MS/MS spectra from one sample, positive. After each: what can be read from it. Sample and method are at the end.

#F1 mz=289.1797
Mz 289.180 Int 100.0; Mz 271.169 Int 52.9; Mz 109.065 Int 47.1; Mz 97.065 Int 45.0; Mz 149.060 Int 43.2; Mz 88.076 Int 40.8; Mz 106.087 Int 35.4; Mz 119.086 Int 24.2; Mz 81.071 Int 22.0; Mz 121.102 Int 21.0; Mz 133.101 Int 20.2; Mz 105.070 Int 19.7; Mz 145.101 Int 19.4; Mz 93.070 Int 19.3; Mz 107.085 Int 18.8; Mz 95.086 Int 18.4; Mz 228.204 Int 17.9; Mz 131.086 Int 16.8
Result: Ion formula C18H25O3+; adduct and structure open. tR 547 s.
Annotated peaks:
289.180 = precursor
271.169 = C18H23O2+
149.060 = C9H9O2+
145.101 = C11H13+
133.101 = C10H13+
131.086 = C10H11+
121.102 = C9H13+
119.086 = C9H11+
109.065 = C7H9O+
105.070 = C8H9+
97.065 = C6H9O+
95.086 = C7H11+
93.070 = C7H9+
81.071 = C6H9+
Ranked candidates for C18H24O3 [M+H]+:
0.07 CC12CCC3C(CCC4=CC(=O)CC43C)C1CCC(=O)O2
0.05 CC12CCC3C(CCC45CC(=O)CCC34O5)C1CCC2=O
0.03 C=CC1C2CCC3=CC(=O)CCC3C2CCC1(C)C(=O)O
0.03 10beta-hydroxyestr-4-ene-3,17-dione, CC12CCC3C(CCC4=CC(=O)CCC43O)C1CCC2=O
0.82 other

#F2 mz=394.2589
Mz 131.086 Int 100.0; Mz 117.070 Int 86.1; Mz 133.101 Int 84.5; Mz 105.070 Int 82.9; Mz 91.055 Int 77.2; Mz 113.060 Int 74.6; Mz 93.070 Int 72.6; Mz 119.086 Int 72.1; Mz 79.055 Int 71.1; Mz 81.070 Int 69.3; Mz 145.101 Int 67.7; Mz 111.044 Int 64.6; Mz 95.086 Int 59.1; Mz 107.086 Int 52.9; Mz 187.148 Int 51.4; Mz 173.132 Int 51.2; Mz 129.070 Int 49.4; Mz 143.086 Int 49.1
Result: Ion C22H36NO5+, likely [M+NH4]+ of C22H32O5; structure open. tR 547 s.
Annotated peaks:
187.148 = C14H19+
173.132 = C13H17+
145.101 = C11H13+
143.086 = C11H11+
133.101 = C10H13+
131.086 = C10H11+
129.070 = C10H9+
119.086 = C9H11+
117.070 = C9H9+
113.060 = C6H9O2+
111.044 = C6H7O2+
107.086 = C8H11+
105.070 = C8H9+
95.086 = C7H11+
93.070 = C7H9+
91.055 = C7H7+
81.070 = C6H9+
79.055 = C6H7+

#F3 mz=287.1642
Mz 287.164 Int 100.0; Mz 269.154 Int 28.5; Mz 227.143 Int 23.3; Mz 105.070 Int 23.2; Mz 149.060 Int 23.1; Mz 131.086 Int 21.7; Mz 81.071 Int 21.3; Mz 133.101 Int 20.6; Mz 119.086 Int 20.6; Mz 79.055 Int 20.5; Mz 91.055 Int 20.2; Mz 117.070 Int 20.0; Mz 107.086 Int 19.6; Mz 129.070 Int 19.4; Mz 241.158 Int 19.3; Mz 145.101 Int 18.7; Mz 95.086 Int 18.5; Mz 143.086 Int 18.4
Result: Ion formula C18H23O3+; adduct and structure open. tR 548 s.
Annotated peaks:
287.164 = precursor
269.154 = C18H21O2+
241.158 = C17H21O+
227.143 = C16H19O+
149.060 = C9H9O2+
145.101 = C11H13+
143.086 = C11H11+
133.101 = C10H13+
131.086 = C10H11+
129.070 = C10H9+
119.086 = C9H11+
117.070 = C9H9+
107.086 = C8H11+
105.070 = C8H9+
95.086 = C7H11+
91.055 = C7H7+
81.071 = C6H9+
79.055 = C6H7+

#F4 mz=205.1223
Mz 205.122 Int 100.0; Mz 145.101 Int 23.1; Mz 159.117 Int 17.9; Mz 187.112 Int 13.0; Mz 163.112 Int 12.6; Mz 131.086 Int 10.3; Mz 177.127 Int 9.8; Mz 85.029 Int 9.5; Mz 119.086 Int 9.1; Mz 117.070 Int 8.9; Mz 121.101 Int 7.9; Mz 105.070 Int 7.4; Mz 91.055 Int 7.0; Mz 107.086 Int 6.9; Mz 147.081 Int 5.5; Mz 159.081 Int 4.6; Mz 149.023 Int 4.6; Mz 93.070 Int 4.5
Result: Ion formula C13H17O2+; adduct and structure open. tR 549 s.
Annotated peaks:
205.122 = precursor
187.112 = C13H15O+
177.127 = C12H17O+
163.112 = C11H15O+
159.117 = C12H15+
159.081 = C11H11O+
147.081 = C10H11O+
145.101 = C11H13+
131.086 = C10H11+
121.101 = C9H13+
119.086 = C9H11+
117.070 = C9H9+
107.086 = C8H11+
105.070 = C8H9+
93.070 = C7H9+
91.055 = C7H7+
85.029 = C4H5O2+

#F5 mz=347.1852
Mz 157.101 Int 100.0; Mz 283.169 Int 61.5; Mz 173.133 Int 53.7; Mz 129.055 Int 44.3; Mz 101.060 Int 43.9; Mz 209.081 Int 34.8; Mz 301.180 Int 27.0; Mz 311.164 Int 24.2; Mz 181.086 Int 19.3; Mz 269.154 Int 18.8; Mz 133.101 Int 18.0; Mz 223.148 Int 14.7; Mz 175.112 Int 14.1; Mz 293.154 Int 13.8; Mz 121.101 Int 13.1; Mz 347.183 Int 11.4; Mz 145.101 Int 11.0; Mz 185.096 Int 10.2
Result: Ion formula C20H27O5+; adduct and structure open. tR 552 s.
Annotated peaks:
347.183 = precursor
311.164 = C20H23O3+
301.180 = C19H25O3+
293.154 = C20H21O2+
283.169 = C19H23O2+
269.154 = C18H21O2+
223.148 = C17H19+
209.081 = C11H13O4+
185.096 = C13H13O+
181.086 = C10H13O3+
175.112 = C12H15O+
173.133 = C13H17+
157.101 = C12H13+
145.101 = C11H13+
133.101 = C10H13+
129.055 = C6H9O3+
121.101 = C9H13+
101.060 = C5H9O2+

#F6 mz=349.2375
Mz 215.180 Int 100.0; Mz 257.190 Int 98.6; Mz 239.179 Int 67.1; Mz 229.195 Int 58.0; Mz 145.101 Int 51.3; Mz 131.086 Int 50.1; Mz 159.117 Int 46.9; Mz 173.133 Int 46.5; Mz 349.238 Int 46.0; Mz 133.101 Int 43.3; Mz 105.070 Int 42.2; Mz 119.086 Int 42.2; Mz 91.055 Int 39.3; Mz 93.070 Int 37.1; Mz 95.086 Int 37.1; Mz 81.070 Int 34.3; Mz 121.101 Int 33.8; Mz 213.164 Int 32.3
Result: Ion formula C21H33O4+; adduct and structure open. tR 553 s.
Annotated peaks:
349.238 = precursor
257.190 = C18H25O+
239.179 = C18H23+
229.195 = C17H25+
215.180 = C16H23+
213.164 = C16H21+
173.133 = C13H17+
159.117 = C12H15+
145.101 = C11H13+
133.101 = C10H13+
131.086 = C10H11+
121.101 = C9H13+
119.086 = C9H11+
105.070 = C8H9+
95.086 = C7H11+
93.070 = C7H9+
91.055 = C7H7+
81.070 = C6H9+

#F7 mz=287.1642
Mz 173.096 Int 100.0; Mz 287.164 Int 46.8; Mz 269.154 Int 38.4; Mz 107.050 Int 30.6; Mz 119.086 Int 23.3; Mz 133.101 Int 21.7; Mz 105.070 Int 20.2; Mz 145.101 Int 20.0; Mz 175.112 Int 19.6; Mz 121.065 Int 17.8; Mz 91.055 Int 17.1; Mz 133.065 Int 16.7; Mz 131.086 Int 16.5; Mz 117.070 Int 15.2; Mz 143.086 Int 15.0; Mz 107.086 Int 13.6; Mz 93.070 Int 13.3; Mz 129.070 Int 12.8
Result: Ion formula C18H23O3+; adduct and structure open. tR 556 s.
Annotated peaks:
287.164 = precursor
269.154 = C18H21O2+
175.112 = C12H15O+
173.096 = C12H13O+
145.101 = C11H13+
143.086 = C11H11+
133.101 = C10H13+
133.065 = C9H9O+
131.086 = C10H11+
129.070 = C10H9+
121.065 = C8H9O+
119.086 = C9H11+
117.070 = C9H9+
107.086 = C8H11+
107.050 = C7H7O+
105.070 = C8H9+
93.070 = C7H9+
91.055 = C7H7+

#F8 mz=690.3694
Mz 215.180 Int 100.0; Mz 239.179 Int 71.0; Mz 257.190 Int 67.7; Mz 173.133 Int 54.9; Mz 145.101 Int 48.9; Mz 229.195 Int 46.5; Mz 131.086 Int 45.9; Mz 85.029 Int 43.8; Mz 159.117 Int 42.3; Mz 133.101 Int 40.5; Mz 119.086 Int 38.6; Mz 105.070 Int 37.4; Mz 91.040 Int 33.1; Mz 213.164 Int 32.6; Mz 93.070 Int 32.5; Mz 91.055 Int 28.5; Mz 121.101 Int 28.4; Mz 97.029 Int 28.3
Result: Ion formula C33H56NO14+; adduct and structure open. tR 559 s.
Annotated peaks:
257.190 = C18H25O+
239.179 = C18H23+
229.195 = C17H25+
215.180 = C16H23+
213.164 = C16H21+
173.133 = C13H17+
159.117 = C12H15+
145.101 = C11H13+
133.101 = C10H13+
131.086 = C10H11+
121.101 = C9H13+
119.086 = C9H11+
105.070 = C8H9+
97.029 = C5H5O2+
93.070 = C7H9+
91.055 = C7H7+
91.040 = C3H7O3+
85.029 = C4H5O2+

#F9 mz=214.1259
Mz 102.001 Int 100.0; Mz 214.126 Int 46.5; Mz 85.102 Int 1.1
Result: Octhilinone, CCCCCCCCn1sccc1=O; C11H19NOS, [M+H]+. No standard was run. tR 560 s.
Annotated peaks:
214.126 = precursor
102.001 = C3H4NOS+
Ranked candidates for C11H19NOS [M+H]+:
0.93 Octhilinone, CCCCCCCCn1sccc1=O
0.07 other

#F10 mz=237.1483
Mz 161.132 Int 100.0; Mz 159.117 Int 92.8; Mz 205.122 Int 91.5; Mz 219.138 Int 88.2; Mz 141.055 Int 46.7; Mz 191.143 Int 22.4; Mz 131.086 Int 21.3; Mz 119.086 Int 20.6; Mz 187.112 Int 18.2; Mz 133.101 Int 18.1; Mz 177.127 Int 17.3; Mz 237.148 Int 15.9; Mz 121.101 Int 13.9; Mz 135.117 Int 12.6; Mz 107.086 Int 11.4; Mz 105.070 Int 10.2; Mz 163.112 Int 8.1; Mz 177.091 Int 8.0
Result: Ion C14H21O3+, likely [M+H]+ of C14H20O3; structure open. tR 560 s.
Annotated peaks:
237.148 = precursor
219.138 = C14H19O2+
205.122 = C13H17O2+
191.143 = C13H19O+
187.112 = C13H15O+
177.127 = C12H17O+
177.091 = C11H13O2+
163.112 = C11H15O+
161.132 = C12H17+
159.117 = C12H15+
141.055 = C7H9O3+
135.117 = C10H15+
133.101 = C10H13+
131.086 = C10H11+
121.101 = C9H13+
119.086 = C9H11+
107.086 = C8H11+
105.070 = C8H9+

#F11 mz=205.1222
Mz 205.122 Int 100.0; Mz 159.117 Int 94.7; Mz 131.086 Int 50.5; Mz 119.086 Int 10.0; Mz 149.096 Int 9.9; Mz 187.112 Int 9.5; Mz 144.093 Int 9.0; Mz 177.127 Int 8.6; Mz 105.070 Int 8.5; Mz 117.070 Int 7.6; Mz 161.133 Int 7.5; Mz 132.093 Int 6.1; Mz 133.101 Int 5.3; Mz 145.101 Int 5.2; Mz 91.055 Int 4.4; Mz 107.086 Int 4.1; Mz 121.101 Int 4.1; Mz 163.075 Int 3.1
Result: Ion formula C13H17O2+; adduct and structure open. tR 561 s.
Annotated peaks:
205.122 = precursor
187.112 = C13H15O+
177.127 = C12H17O+
161.133 = C12H17+
159.117 = C12H15+
149.096 = C10H13O+
145.101 = C11H13+
133.101 = C10H13+
131.086 = C10H11+
121.101 = C9H13+
119.086 = C9H11+
117.070 = C9H9+
107.086 = C8H11+
105.070 = C8H9+
91.055 = C7H7+

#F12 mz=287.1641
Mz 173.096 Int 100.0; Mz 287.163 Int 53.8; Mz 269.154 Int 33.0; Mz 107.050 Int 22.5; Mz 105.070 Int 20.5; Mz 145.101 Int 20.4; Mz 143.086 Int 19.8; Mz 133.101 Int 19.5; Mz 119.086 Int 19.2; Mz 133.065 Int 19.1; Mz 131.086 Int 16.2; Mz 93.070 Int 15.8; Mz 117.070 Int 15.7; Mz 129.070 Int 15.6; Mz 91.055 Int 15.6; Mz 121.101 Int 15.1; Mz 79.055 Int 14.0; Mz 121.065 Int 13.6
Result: Ion formula C18H23O3+; adduct and structure open. tR 562 s.
Annotated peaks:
287.163 = precursor
269.154 = C18H21O2+
173.096 = C12H13O+
145.101 = C11H13+
143.086 = C11H11+
133.101 = C10H13+
133.065 = C9H9O+
131.086 = C10H11+
129.070 = C10H9+
121.101 = C9H13+
121.065 = C8H9O+
119.086 = C9H11+
117.070 = C9H9+
107.050 = C7H7O+
105.070 = C8H9+
93.070 = C7H9+
91.055 = C7H7+
79.055 = C6H7+

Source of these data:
Species named by the depositors: Lingulodinium
Acquired on: Q Exactive
Method: positive mode
Material: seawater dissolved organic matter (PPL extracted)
Setting: coastal pier, red tide bloom
Dataset: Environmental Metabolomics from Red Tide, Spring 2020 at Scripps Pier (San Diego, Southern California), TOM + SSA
